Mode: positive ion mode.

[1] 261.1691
strong (>30%): 55.0544 [C4H7+] 83.0490 [C5H7O+ loss of C8H18O4] 83.0854 [C6H11+ loss of C7H14O5] 111.0440 [C6H7O2+ loss of C7H18O3] 115.0753 [C6H11O2+ loss of C7H14O3] 129.0544 [C6H9O3+ loss of C7H16O2] 143.0701 [C7H11O3+ loss of C6H14O2] 161.0807 [C7H13O4+ loss of C6H12O]
medium (5-30%): 73.0647 [C4H9O+ loss of C9H16O4] 97.0647 [C6H9O+ loss of C7H16O4] 101.0596 [C5H9O2+ loss of C8H16O3] 101.0961 [C6H13O+ loss of C7H12O4] 147.0651 [C6H11O4+ loss of C7H14O] 211.1324 [C12H19O3+ loss of CH6O2] 229.1428 [C12H21O4+ loss of CH4O]
weak (<5%): 59.0492 69.0698 71.0490 [C4H7O+ loss of C9H18O4] 91.0647 141.0906
Best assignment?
Ion formula C13H25O5+; adduct and structure open. RT = 5.5 min

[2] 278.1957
strong (>30%): 55.0544 [C4H7+] 83.0854 [C6H11+ loss of C7H17NO5] 111.0440 [C6H7O2+ loss of C7H21NO3] 115.0752 [C6H11O2+ loss of C7H17NO3] 129.0546 [C6H9O3+ loss of C7H19NO2] 143.0702 [C7H11O3+ loss of C6H17NO2] 161.0807 [C7H13O4+ loss of C6H15NO] 229.1431 [C12H21O4+ loss of CH7NO]
medium (5-30%): 73.0646 [C4H9O+] 83.0490 [C5H7O+ loss of C8H21NO4] 97.0646 [C6H9O+ loss of C7H19NO4] 101.0597 [C5H9O2+ loss of C8H19NO3] 101.0961 [C6H13O+ loss of C7H15NO4] 115.9638 133.9742 147.0650 [C6H11O4+ loss of C7H17NO] 211.1327 [C12H19O3+ loss of CH9NO2] 231.9417 261.1693 [C13H25O5+ loss of NH3]
weak (<5%): 69.0402 71.0491 [C4H7O+] 71.0871 74.9376 91.0542 [C7H7+ loss of C6H21NO5] 92.8855 105.0695 117.0692 213.9419
Annotation?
C13H28NO5+; most likely C13H24O5 as [M+NH4]+. No structure assigned. RT = 5.5 min.
Ranked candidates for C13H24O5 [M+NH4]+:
  0.30 6-O-(6-hydroxyhexyl) 1-O-methyl hexanedioate, COC(=O)CCCCC(=O)OCCCCCCO
  0.07 O=C(O)CCCCCC(=O)OCCCCCCO (in silico)
  0.63 something else

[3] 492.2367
strong (>30%): 57.0701 [C4H9+] 69.0699 [C5H9+] 71.0855 [C5H11+] 85.0105 [C4H5S+] 105.0004 [C3H5O2S+] 116.0164 [C4H6NOS+] 130.0320 [C5H8NOS+] 144.0113 [C5H6NO2S+] 148.0425 [C5H10NO2S+] 216.0323 [C8H10NO4S+] 234.0427 [C8H12NO5S+] 260.1674 [C13H26NO2S+] 363.1940 [C16H31N2O5S+ loss of C5H7NO3] 417.2047 [C19H33N2O6S+ loss of C2H5NO2]
medium (5-30%): 55.0180 [C3H3O+] 83.0602 [C4H7N2+] 84.0443 [C4H6NO+] 102.0373 [C4H8NS+] 111.1168 [C8H15+] 113.0055 [C5H5OS+] 113.1323 [C8H17+] 129.0657 [C5H9N2O2+] 130.0491 [C5H8NO3+] 217.1254 [C11H21O2S+] 233.0583 [C8H13N2O4S+] 251.0695 346.1671 [C16H28NO5S+ loss of C5H10N2O3] 492.2373 [C21H38N3O8S+ precursor]
What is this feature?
C21H38N3O8S+; most likely C21H37N3O8S as [M+H]+. No structure assigned. Class: Carboxylic acids and derivatives. RT = 5.5 min.
Ranked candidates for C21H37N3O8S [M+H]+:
  0.13 CCCCC(CC)COC(=O)CCSCC(NC(=O)CCC(N)C(=O)O)C(=O)NCC(=O)O (in silico)
  0.04 CCCCCCCCOC(=O)CCSCC(NC(=O)CCC(N)C(=O)O)C(=O)NCC(=O)O (in silico)
  0.83 something else

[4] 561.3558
strong (>30%): 126.0219 [C2H8NO3S+] 462.2667 [C26H40NO4S+ loss of C2H13NO3]
medium (5-30%): 81.0697 [C6H9+] 91.0636 95.0854 [C7H11+] 105.0697 [C8H9+] 107.0855 [C8H11+] 119.0856 [C9H11+] 145.1010 [C11H13+] 157.1011 [C12H13+] 159.1170 [C12H15+] 185.1318 [C14H17+] 199.1483 [C15H19+] 208.0632 [C7H14NO4S+] 209.1325 213.1634 [C16H21+] 227.1429 [C16H19O+] 319.2415 [C16H35N2O2S+] 337.2519 [C16H37N2O3S+] 480.2769 [C26H42NO5S+ loss of C2H11NO2] 498.2882 [C26H44NO6S+ loss of C2H9NO] 561.3553 [C28H53N2O7S+ precursor]
weak (<5%): 131.0856 [C10H11+] 133.1009 [C10H13+] 143.0853 [C11H11+] 171.1170 [C13H15+] 183.1173 [C14H15+] 227.1791 [C17H23+]
What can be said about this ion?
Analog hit: Taurocholic acid | CC(CCC(=O)NCCS(=O)(=O)O)C1CCC2C3C(O)CC4CC(O)CCC4(C)C3CC(O)C12C | [M+NH4]+ | delta +28.0313 | +C2H4. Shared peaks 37, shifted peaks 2. That gives C28H49NO7S ([M+NH4]+). Treat the relationship as a lead only. RT = 5.6 min

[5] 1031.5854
strong (>30%): 126.0219 [C2H8NO3S+] 462.2662 [C26H40NO4S+] 480.2767 [C26H42NO5S+]
medium (5-30%): 55.0544 [C4H7+] 70.0650 [C4H8N+] 81.0698 [C6H9+] 84.0808 [C5H10N+] 86.0963 [C5H12N+] 91.0676 95.0856 [C7H11+] 105.0698 [C8H9+] 107.0852 [C8H11+] 119.0856 [C9H11+] 120.0807 [C8H10N+] 145.1012 [C11H13+] 157.1013 [C12H13+] 159.1172 [C12H15+] 171.1163 [C13H15+] 183.1164 [C14H15+] 185.1321 [C14H17+] 199.1479 [C15H19+] 208.0628 209.1318 213.1630 [C16H21+] 227.1426 [C16H19O+] 319.2420 337.2517 498.2870
Annotation?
Ion formula C52H91N2O14S2+; adduct and structure open. Class: Steroids and steroid derivatives. RT = 5.6 min.
Ranked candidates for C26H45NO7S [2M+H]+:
  0.30 Taurocholic acid, CC(CCC(=O)NCCS(=O)(=O)O)C1CCC2C3C(O)CC4CC(O)CCC4(C)C3CC(O)C12C
  0.70 something else

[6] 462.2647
strong (>30%): 126.0220 [C2H8NO3S+] 319.2416 [C24H31+ loss of C2H9NO4S] 337.2518 [C24H33O+ loss of C2H7NO3S] 462.2671 [C26H40NO4S+ precursor]
medium (5-30%): 79.0540 [C6H7+] 81.0697 [C6H9+] 91.0540 [C7H7+] 91.0621 91.0682 93.0698 [C7H9+] 95.0855 [C7H11+] 105.0698 [C8H9+] 107.0855 [C8H11+] 108.0112 [C2H6NO2S+] 109.1010 [C8H13+] 119.0856 [C9H11+] 133.1011 [C10H13+] 145.1011 [C11H13+] 147.1169 [C11H15+] 157.1012 [C12H13+] 159.1168 [C12H15+] 185.1325 [C14H17+] 199.1479 [C15H19+] 208.0634 [C7H14NO4S+] 209.1325 [C16H17+] 211.1482 [C16H19+] 213.1631 [C16H21+] 227.1425 [C16H19O+]
What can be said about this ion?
Level 3: related to the [M+H-2H2O]+ ion of (((7a,12b)-7,12-dihydroxy-24-oxocholan-24-yl)amino)ethanesulfonic acid, CC(CCC(=O)NCCS(=O)(=O)O)C1CCC2C3C(O)CC4CCCCC4(C)C3CC(O)C12C, with -H2 (-2.0157 Da). 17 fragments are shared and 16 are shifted. That gives C26H40NO4S+. The formula is firmer than the structure. May be an in-source fragment of scan 4. RT = 5.7 min

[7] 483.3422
strong (>30%): 412.2832 [C26H38NO3+ loss of H9NO3] 430.2941 [C26H40NO4+ loss of 2 H2O + NH3]
medium (5-30%): 76.0392 [C2H6NO2+] 81.0698 [C6H9+] 85.0649 [C5H9O+] 91.0664 93.0698 [C7H9+] 95.0853 [C7H11+] 105.0694 [C8H9+] 107.0855 [C8H11+] 119.0852 [C9H11+] 126.0219 145.1008 [C11H13+] 147.1163 [C11H15+] 157.1012 [C12H13+] 159.1167 [C12H15+] 185.1328 [C14H17+] 199.1484 [C15H19+] 201.1632 [C15H21+] 209.1319 [C16H17+] 213.1643 [C16H21+] 225.1639 [C17H21+] 227.1430 [C16H19O+] 227.1786 [C17H23+] 319.2415 [C24H31+ loss of C2H16N2O6] 337.2496 448.3048 [C26H42NO5+ loss of H2O + NH3] 466.3119
Identity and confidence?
[M+NH4]+ of C26H43NO6: glycocholic acid, CC(CCC(=O)NCC(=O)O)C1CCC2C3C(O)CC4CC(O)CCC4(C)C3CC(O)C12C, or an isomer much like it. Class: Steroids and steroid derivatives. RT = 5.7 min.
Ranked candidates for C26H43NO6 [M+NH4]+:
  0.48 glycocholic acid, CC(CCC(=O)NCC(=O)O)C1CCC2C3C(O)CC4CC(O)CCC4(C)C3CC(O)C12C
  0.05 CC(CCC(=O)NCC(=O)O)C1CCC2C3CC(O)C4C(O)CCCC4(C)C3CC(O)C12C
  0.04 CC(CCC(=O)NCC(=O)O)C1CCC2C3CC(O)C4CC(O)CCC4(C)C3CC(O)C12C
  0.04 glycohyocholic acid, CC(CCC(=O)NCC(=O)O)C1CCC2C3C(O)C(O)C4CC(O)CCC4(C)C3CCC12C
  0.39 something else

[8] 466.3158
strong (>30%): 337.2522 [C24H33O+ loss of C2H11NO5] 412.2838 [C26H38NO3+ loss of 3 H2O]
medium (5-30%): 55.0545 76.0392 [C2H6NO2+] 79.0541 [C6H7+] 81.0697 [C6H9+] 91.0681 93.0697 [C7H9+] 95.0854 [C7H11+] 105.0699 [C8H9+] 107.0849 [C8H11+] 109.1013 [C8H13+] 121.1009 [C9H13+] 131.0856 [C10H11+] 143.0855 [C11H11+] 145.1015 [C11H13+] 147.1160 [C11H15+] 157.1012 [C12H13+] 158.0799 159.1167 [C12H15+] 197.1320 [C15H17+] 199.1479 [C15H19+] 209.1322 [C16H17+] 213.1639 [C16H21+] 227.1420 [C16H19O+] 227.1781 319.2429 [C24H31+ loss of C2H13NO6] 430.2946 [C26H40NO4+ loss of 2 H2O]
Best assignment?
Neutral formula C26H43NO6 ([M+H]+); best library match glycocholic acid, SMILES CC(CCC(O)=NCC(=O)O)C1CCC2C3C(O)CC4CC(O)CCC4(C)C3CC(O)C12C. Belongs to Lipids and lipid-like molecules > Steroids and steroid derivatives. RT = 5.7 min

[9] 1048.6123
strong (>30%): 70.0652 [C4H8N+] 126.0219 [C2H8NO3S+] 209.1315 319.2434 337.2509 462.2673 [C26H40NO4S+] 480.2772 [C26H42NO5S+] 498.2895
medium (5-30%): 72.0807 [C4H10N+] 84.0807 [C5H10N+] 86.0962 [C5H12N+] 91.0543 [C7H7+] 93.0698 [C7H9+] 105.0697 [C8H9+] 107.0853 [C8H11+] 119.0854 [C9H11+] 120.0810 [C8H10N+] 145.1013 [C11H13+] 147.1169 [C11H15+] 157.1008 [C12H13+] 159.1171 [C12H15+] 171.1163 [C13H15+] 185.1313 [C14H17+] 199.1484 [C15H19+] 208.0627 213.1635 [C16H21+] 227.1428 [C16H19O+] 516.2977
Identity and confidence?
Ion formula C52H94N3O14S2+; adduct and structure open. This ion alone may not settle the call. RT = 5.7 min

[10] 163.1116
strong (>30%): 107.0491 [C7H7O+ loss of C4H8] 135.0804 [C9H11O+ loss of C2H4]
medium (5-30%): 163.1116 [C11H15O+ precursor]
weak (<5%): 79.0540 105.0333
Identity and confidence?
Ion formula C11H15O+; adduct and structure open. RT = 5.8 min

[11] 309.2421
strong (>30%): 55.0545 [C4H7+] 67.0544 [C5H7+] 69.0699 [C5H9+] 81.0698 [C6H9+] 83.0854 [C6H11+] 93.0697 [C7H9+] 95.0855 [C7H11+] 107.0854 [C8H11+] 109.1011 [C8H13+] 149.1321 [C11H17+ loss of C8H16O3] 309.2407 [C19H33O3+ precursor]
medium (5-30%): 57.0701 [C4H9+] 79.0540 [C6H7+] 85.0646 [C5H9O+] 91.0665 95.0491 [C6H7O+] 105.0700 [C8H9+] 111.0807 [C7H11O+ loss of C12H22O2] 119.0857 [C9H11+ loss of C10H22O3] 121.1011 [C9H13+ loss of C10H20O3] 123.0804 [C8H11O+ loss of C11H22O2] 123.1164 [C9H15+ loss of C10H18O3] 125.0963 [C8H13O+ loss of C11H20O2] 133.1013 [C10H13+ loss of C9H20O3] 179.1064 [C11H15O2+ loss of C8H18O] 217.1947 [C16H25+ loss of C3H8O3] 263.2372 [C18H31O+ loss of CH2O2] 291.2314 [C19H31O2+ loss of H2O]
Which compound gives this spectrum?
Ion formula C19H33O3+; adduct and structure open. RT = 5.8 min

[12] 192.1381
strong (>30%): 119.0491 [C8H7O+ from *C(=O)c1cccc(C)c1] 192.1381 [C12H18NO+ precursor]
medium (5-30%): 72.0443 [C3H6NO+ loss of C9H12] 91.0541 [C7H7+ from *c1cccc(C)c1] 100.0756 [C5H10NO+ from *C(=O)N(CC)CC] 109.0647 [C7H9O+ loss of C5H9N]
Which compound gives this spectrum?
[M+H]+ of DEET (C12H17NO); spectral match. CCN(CC)C(=O)c1cccc(C)c1. Belongs to Benzenoids / Benzene and substituted derivatives. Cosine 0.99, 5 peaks. RT = 5.9 min

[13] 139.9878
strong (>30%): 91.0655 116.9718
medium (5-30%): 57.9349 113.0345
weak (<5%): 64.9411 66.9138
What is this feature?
Not annotated. RT = 5.9 min

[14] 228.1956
strong (>30%): 55.0544 [C4H7+ loss of C9H19NO2] 67.0543 [C5H7+ loss of C8H19NO2] 81.0698 [C6H9+ loss of C7H17NO2] 83.0854 [C6H11+ loss of C7H15NO2] 95.0854 [C7H11+ loss of C6H15NO2] 109.1011 [C8H13+ loss of C5H13NO2] 119.9751 175.1480 [C13H19+ loss of 2 H2O + NH3]
medium (5-30%): 69.0699 [C5H9+ loss of C8H17NO2] 71.0493 [C4H7O+ loss of C9H19NO] 79.0544 [C6H7+ loss of C7H19NO2] 91.0543 [C7H7+ loss of C6H19NO2] 91.0624 91.0687 93.0698 [C7H9+ loss of C6H17NO2] 97.0650 [C6H9O+ loss of C7H17NO] 97.1012 [C7H13+ loss of C6H13NO2] 111.0806 [C7H11O+ loss of C6H15NO] 118.9671 119.0853 [C9H11+ loss of C4H15NO2] 133.1007 [C10H13+ loss of C3H13NO2] 134.9622 147.1170 [C11H15+ loss of C2H11NO2] 151.1486 [C11H19+ loss of C2H7NO2] 163.9645 193.1588 [C13H21O+ loss of H2O + NH3] 211.1692 [C13H23O2+ loss of NH3] 228.1963 [C13H26NO2+ precursor]
What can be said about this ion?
Ion formula C13H26NO2+; adduct and structure open. RT = 5.9 min

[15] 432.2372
strong (>30%): 105.0698 [C8H9+]
medium (5-30%): 69.0335 [C4H5O+] 93.0698 [C7H9+] 121.0647 [C8H9O+]
weak (<5%): 81.0334 83.0489 85.0283 111.0438 119.0491 129.0547 147.0652 267.1226 [C14H19O5+ loss of C10H15NO] 387.1801 [C22H27O6+ loss of C2H7N]
What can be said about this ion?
Tentative composition C24H34NO6+. RT = 6.0 min

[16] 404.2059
strong (>30%): 105.0698 [C8H9+] 121.0647 [C8H9O+]
medium (5-30%): 69.0335 [C4H5O+] 83.0491 [C5H7O+] 93.0698 [C7H9+] 129.0545 [C6H9O3+] 147.0650 [C6H11O4+]
weak (<5%): 55.0545 57.0336 61.0285 71.0491 79.0540 81.0333 85.0282 [C4H5O2+] 91.0541 95.0491 111.0440 [C6H7O2+] 119.0490 267.1219 387.1802
What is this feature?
C22H30NO6+; most likely C22H26O6 as [M+NH4]+. No structure assigned. RT = 6.0 min.
Ranked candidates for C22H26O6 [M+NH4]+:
  0.47 Cc1ccc(C2OC3COC(c4ccc(C)cc4)OC3C(C(O)CO)O2)cc1
  0.09 Cc1ccc(C2OCC(C(O)C(O)C3COC(c4ccc(C)cc4)O3)O2)cc1
  0.04 Cc1ccccc1C1OC2COC(c3ccccc3C)OC2C(C(O)CO)O1
  0.03 Cc1ccc(C2OCC(C3OC(c4ccc(C)cc4)OC3C(O)CO)O2)cc1
  0.37 something else

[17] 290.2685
strong (>30%): 242.2473 [C15H32NO+ loss of CH4O2] 290.2685 [C16H36NO3+ precursor]
medium (5-30%): 56.0497 [C3H6N+] 57.0700 [C4H9+] 58.0653 [C3H8N+] 74.0599 [C3H8NO+] 88.0756 [C4H10NO+] 118.0860 [C5H12NO2+ loss of C11H24O] 122.0810 [C4H12NO3+ loss of C12H24]
weak (<5%): 60.0445 [C2H6NO+] 71.0854 [C5H11+] 85.1010 86.0601 [C4H8NO+] 272.2566
Which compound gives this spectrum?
Ion formula C16H36NO3+; adduct and structure open. Class: Organonitrogen compounds. RT = 6.0 min

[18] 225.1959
strong (>30%): 100.1119 [C6H14N+ from *NC1CCCCC1] 225.1958 [C13H25N2O+ precursor]
medium (5-30%): 55.0544 [C4H7+ loss of C9H18N2O] 61.0397 83.0854 [C6H11+ from *C1CCCCC1] 143.1178 [C7H15N2O+ from *NC(=O)NC1CCCCC1]
weak (<5%): 57.0700 58.0652 81.0699 93.0697 94.0732 117.9797 166.0578 210.1247
What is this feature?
Putatively Dicyclohexylurea (C13H24N2O, [M+H]+): O=C(NC1CCCCC1)NC1CCCCC1 No standard was run, so an isomer is possible. (Organic carbonic acids and derivatives). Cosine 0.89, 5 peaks. RT = 6.1 min

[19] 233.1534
strong (>30%): 233.1533 [C15H21O2+ precursor]
medium (5-30%): 91.0630 91.0683 92.8947 107.0853 [C8H11+ loss of C7H10O2] 135.0804 [C9H11O+ loss of C6H10O] 135.1167 [C10H15+ loss of C5H6O2] 145.1019 [C11H13+ loss of C4H8O2] 163.1118 [C11H15O+ loss of C4H6O] 173.1323 [C13H17+ loss of C2H4O2] 189.2418
weak (<5%): 69.0336 [C4H5O+ loss of C11H16O] 139.1642 164.9059 183.2000
Which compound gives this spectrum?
Ion formula C15H21O2+; adduct and structure open. RT = 6.1 min.
Ranked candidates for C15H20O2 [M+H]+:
  0.08 COC(=O)C12C3C=CC(C3)C1C1CC2CC1C
  0.06 COC(=O)C1(C)CC2CC1C1C3C=CC(C3)C21
  0.04 CC12CCC(C(=CC(=O)C3CC3)C1=O)C2(C)C
  0.82 something else

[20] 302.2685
strong (>30%): 73.0283 [C3H5O2+] 302.2686 [C17H36NO3+ precursor]
medium (5-30%): 57.0701 [C4H9+] 70.0652 [C4H8N+] 88.0754 [C4H10NO+] 91.0639 102.0913 [C5H12NO+] 230.2480 [C14H32NO+ loss of C3H4O2] 256.2637 [C16H34NO+ loss of CH2O2]
weak (<5%): 67.9753 71.0853 [C5H11+] 103.8543 115.8524 129.1011 134.0802 [C5H12NO3+ loss of C12H24] 207.2555 212.2370 [C14H30N+ loss of C3H6O3] 224.1506 258.9804
Identity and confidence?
C17H36NO3+; most likely C17H35NO3 as [M+H]+. No structure assigned. RT = 6.1 min

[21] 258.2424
strong (>30%): 73.0284 [C3H5O2+ loss of C12H27N] 212.2371 [C14H30N+ loss of CH2O2] 258.2424 [C15H32NO2+ precursor]
medium (5-30%): 57.0701 [C4H9+] 58.0653 [C3H8N+] 71.0855 [C5H11+ loss of C10H21NO2] 91.0634
weak (<5%): 85.1009 [C6H13+ loss of C9H19NO2] 101.0490 110.9607 116.1214 143.0471 207.2407
Identity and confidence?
C15H32NO2+; most likely C15H31NO2 as [M+H]+. No structure assigned. RT = 6.2 min

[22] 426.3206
strong (>30%): 355.2624 [C24H35O2+ loss of H9NO3] 373.2728 [C24H37O3+ loss of 2 H2O + NH3]
medium (5-30%): 81.0697 [C6H9+] 93.0697 [C7H9+] 95.0854 [C7H11+] 105.0696 [C8H9+] 107.0854 [C8H11+] 119.0855 [C9H11+] 131.0854 [C10H11+] 133.1011 [C10H13+] 145.1011 [C11H13+] 147.1167 [C11H15+] 159.1166 [C12H15+] 185.1322 [C14H17+] 199.1482 [C15H19+] 213.1635 [C16H21+] 245.1525 337.2513 [C24H33O+ loss of H11NO4]
weak (<5%): 55.0544 [C4H7+] 101.0598 [C5H9O2+ from *C(C)CCC(=O)O] 121.1011 [C9H13+] 157.1008 [C12H13+] 171.1165 [C13H15+] 227.1435 [C16H19O+ loss of C8H25NO4] 227.1783 [C17H23+ loss of C7H21NO5] 239.1783 254.2028 319.2405
What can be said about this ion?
Level 2: cholic acid | C24H40O5 | [M+NH4]+ | CC(CCC(=O)O)C1CCC2C3C(O)CC4CC(O)CCC4(C)C3CC(O)C12C. Compound class: Lipids and lipid-like molecules > Steroids and steroid derivatives. RT = 6.2 min

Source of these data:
Organism: Mus musculus
Acquired on: Q Exactive
Material: liver
Genotype: wild type
Extract: 70% methanol
Dataset: BAAT knockout mouse metabolome
